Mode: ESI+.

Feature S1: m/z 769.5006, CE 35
769.5021: 24 precursor; 597.4882: 10; 575.5060: 10 C37H67O4+; 195.0036: 100 C3H9NaO6P+; 176.9931: 4; 135.1174: 2; 121.1017: 3; 109.1018: 2; 97.1017: 2; 95.0860: 4; 83.0860: 4; 81.0703: 5 C6H9+; 69.0703: 5 C5H9+; 67.0546: 3
Result: Likely formula C40H75O10P ([M+Na]+, ion C40H75NaO10P+). Class: Glycerophospholipids. It comes off at 10.2 min.

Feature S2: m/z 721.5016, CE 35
580.5312: 2; 579.5280: 2; 549.4900: 100 C35H65O4+; 311.2590: 3; 237.2223: 3; 135.1174: 4; 123.1174: 4; 121.1018: 5 C9H13+; 109.1018: 6 C8H13+; 97.1017: 5 C7H13+; 95.0860: 13 C7H11+; 93.0704: 4; 85.1016: 5 C6H13+; 83.0860: 10 C6H11+; 81.0704: 12 C6H9+; 79.0547: 2; 71.0859: 7 C5H11+; 69.0703: 9 C5H9+; 67.0546: 8 C5H7+; 57.0702: 6 C4H9+; 55.0546: 2
Result: Likely formula C38H73O10P ([M+H]+, ion C38H74O10P+). Class: Glycerophospholipids. It comes off at 10.2 min.

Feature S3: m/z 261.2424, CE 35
179.1072: 7; 149.9813: 2; 103.0759: 36 C5H11O2+; 85.1016: 22 C6H13+; 71.0860: 31 C5H11+; 59.0495: 100 C3H7O+; 57.0702: 39 C4H9+
Result: Likely formula C15H32O3 ([M+H]+, ion C15H33O3+). Class: Organooxygen compounds. It comes off at 10.2 min.
Ranked candidates for C15H32O3 [M+H]+: 0.45 1-[2-(2-methoxyethoxy)ethoxy]decane, CCCCCCCCCCOCCOCCOC; 0.55 none of these

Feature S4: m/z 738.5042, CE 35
738.5073: 76 precursor; 695.4650: 32 C37H69NaO8P+; 615.4980: 2; 597.4881: 46 C37H66NaO4+; 575.5059: 27 C37H67O4+; 549.4898: 100; 459.2492: 2; 441.2396: 3; 413.2084: 5 C19H35NaO6P+; 311.2591: 4 C19H35O3+; 265.2538: 2; 239.2381: 2; 237.2223: 6 C16H29O+; 164.0089: 89 C2H8NNaO4P+; 149.1332: 4; 145.9984: 3; 137.1332: 3; 135.1174: 8 C10H15+; 123.1174: 6 C9H15+; 121.1017: 9 C9H13+; 120.9667: 75; 111.1174: 4; 109.1017: 10 C8H13+; 107.0861: 5 C8H11+; 97.1017: 10 C7H13+; 95.0860: 21 C7H11+; 93.0704: 6 C7H9+; 85.1016: 5 C6H13+; 83.0860: 15 C6H11+; 81.0703: 20 C6H9+; 79.0547: 5 C6H7+; 71.0859: 7 C5H11+; 69.0703: 16 C5H9+; 67.0546: 13 C5H7+; 57.0702: 4 C4H9+; 55.0546: 3
Result: Likely formula C39H74NO8P ([M+Na]+, ion C39H74NNaO8P+). Class: Glycerophospholipids. It comes off at 10.2 min.

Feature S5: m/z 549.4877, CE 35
549.4898: 100 precursor; 544.0278: 1; 502.2790: 1; 283.2252: 1; 239.2377: 3 C16H31O+; 237.2223: 4 C16H29O+; 219.2114: 1 C16H27+; 163.1486: 1 C12H19+; 153.1281: 1; 151.1482: 1 C11H19+; 149.1327: 2 C11H17+; 137.1331: 3 C10H17+; 135.1174: 5 C10H15+; 125.1327: 1; 123.1173: 5 C9H15+; 121.1016: 6 C9H13+; 111.1171: 2 C8H15+; 111.0810: 1; 109.1017: 8 C8H13+; 107.9567: 1; 107.0861: 2 C8H11+; 97.1017: 7 C7H13+; 97.0651: 1; 95.0860: 18 C7H11+; 93.0703: 4 C7H9+; 89.0601: 1; 85.1016: 6 C6H13+; 85.0651: 1 C5H9O+; 83.0860: 12 C6H11+; 81.0703: 17 C6H9+; 79.0546: 2 C6H7+; 71.0860: 11 C5H11+; 69.0703: 12 C5H9+; 67.0546: 9 C5H7+; 57.0703: 10 C4H9+; 55.0546: 5 C4H7+
Result: Composition C35H65O4+; not identified further. Class: Glycerolipids. It comes off at 10.2 min.

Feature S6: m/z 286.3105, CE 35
286.3116: 100 precursor; 268.3014: 6 C18H38N+; 201.7672: 4; 158.1425: 3; 111.1171: 4 C8H15+; 109.0446: 3; 104.0760: 3; 85.1016: 4 C6H13+; 79.0832: 3; 76.0987: 3; 71.0860: 4 C5H11+; 69.0702: 7 C5H9+; 67.0145: 3; 62.0603: 8 C2H8NO+; 61.9876: 3; 57.0701: 14 C4H9+; 52.0826: 3
Result: Composition C18H40NO+; not identified further. It comes off at 10.2 min.

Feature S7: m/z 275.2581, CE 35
117.0915: 4; 85.1016: 32 C6H13+; 83.0858: 2; 71.0859: 44 C5H11+; 69.0703: 4 C5H9+; 59.0495: 100 C3H7O+; 57.0702: 42 C4H9+
Result: Likely formula C16H34O3 ([M+H]+, ion C16H35O3+). It comes off at 10.2 min.
Ranked candidates for C16H34O3 [M+H]+: 0.11 1-(1-decoxypropan-2-yloxy)propan-2-ol, CCCCCCCCCCOCC(C)OCC(C)O; 0.08 CC(C)CCCC(C)CCOCC(C)OCC(C)O (in silico); 0.81 none of these

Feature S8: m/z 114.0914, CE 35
114.0919: 100 precursor; 97.0650: 3 C6H9O+; 96.0813: 7 C6H10N+; 95.0496: 2; 86.0968: 1 C5H12N+; 79.0547: 14 C6H7+; 77.0388: 1; 72.0809: 1 C4H10N+; 69.0703: 10 C5H9+; 68.0497: 3 C4H6N+; 67.0544: 2 C5H7+; 55.0546: 6 C4H7+; 55.0181: 2 C3H3O+; 50.0507: 1
Result: Composition C6H12NO+; not identified further. It comes off at 10.2 min.

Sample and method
Organism or sample type: Vibrio cholerae
Acquired on: Thermo Fusion Orbitrap
Sample: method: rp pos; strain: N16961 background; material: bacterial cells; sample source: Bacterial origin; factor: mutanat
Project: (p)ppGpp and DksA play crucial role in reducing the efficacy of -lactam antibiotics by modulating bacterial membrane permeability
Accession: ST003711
